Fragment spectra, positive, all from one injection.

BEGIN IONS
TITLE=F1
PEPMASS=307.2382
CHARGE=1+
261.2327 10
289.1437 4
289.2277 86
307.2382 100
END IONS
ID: Likely formula C18H30N2O2 ([M+H]+, ion C18H31N2O2+). tR 386 s.
Fragment ions: m/z 307.2382 C18H31N2O2+ (precursor); m/z 289.2277 C18H29N2O+ (loss of H2O); m/z 261.2327 C17H29N2+ (loss of CH2O2)

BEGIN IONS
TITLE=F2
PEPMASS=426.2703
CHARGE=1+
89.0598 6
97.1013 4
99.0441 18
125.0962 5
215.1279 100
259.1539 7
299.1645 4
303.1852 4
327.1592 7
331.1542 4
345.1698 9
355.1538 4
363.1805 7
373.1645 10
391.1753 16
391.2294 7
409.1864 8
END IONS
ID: Likely formula C19H36O9 ([M+NH4]+, ion C19H40NO9+). tR 387 s.
Fragment ions: m/z 215.1279 C11H19O4+; m/z 125.0962 C8H13O+; m/z 99.0441 C5H7O2+; m/z 97.1013 C7H13+; m/z 89.0598 C4H9O2+

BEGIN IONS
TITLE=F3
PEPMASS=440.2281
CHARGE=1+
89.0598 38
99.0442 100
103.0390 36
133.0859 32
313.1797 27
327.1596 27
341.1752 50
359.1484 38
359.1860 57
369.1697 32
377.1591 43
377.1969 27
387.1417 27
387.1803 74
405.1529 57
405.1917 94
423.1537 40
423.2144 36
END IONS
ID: The ion is C22H34NO8+. tR 387 s.
Fragment ions: m/z 405.1917 C22H29O7+ (loss of H2O + NH3); m/z 387.1803 C22H27O6+ (loss of 2 H2O + NH3); m/z 377.1969 C21H29O6+ (loss of CH5NO2); m/z 377.1591 C20H25O7+ (loss of C2H9NO); m/z 369.1697 C22H25O5+ (loss of H9NO3); m/z 359.1860 C21H27O5+ (loss of CH7NO3); m/z 359.1484 C20H23O6+ (loss of C2H11NO2); m/z 341.1752 C21H25O4+ (loss of CH9NO4); m/z 327.1596 C20H23O4+ (loss of C2H11NO4); m/z 313.1797 C20H25O3+ (loss of C2H9NO5); m/z 133.0859 C6H13O3+; m/z 103.0390 C4H7O3+; m/z 99.0442 C5H7O2+; m/z 89.0598 C4H9O2+

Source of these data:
Source given for the study: environmental samples
Instrument: Q Exactive
Study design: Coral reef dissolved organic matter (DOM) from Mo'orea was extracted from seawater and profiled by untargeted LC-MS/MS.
Method: Q Exactive LC-MS/MS, PPL extract
Setting: coral reef, Mo'orea
Material: seawater DOM (PPL extract)
Project: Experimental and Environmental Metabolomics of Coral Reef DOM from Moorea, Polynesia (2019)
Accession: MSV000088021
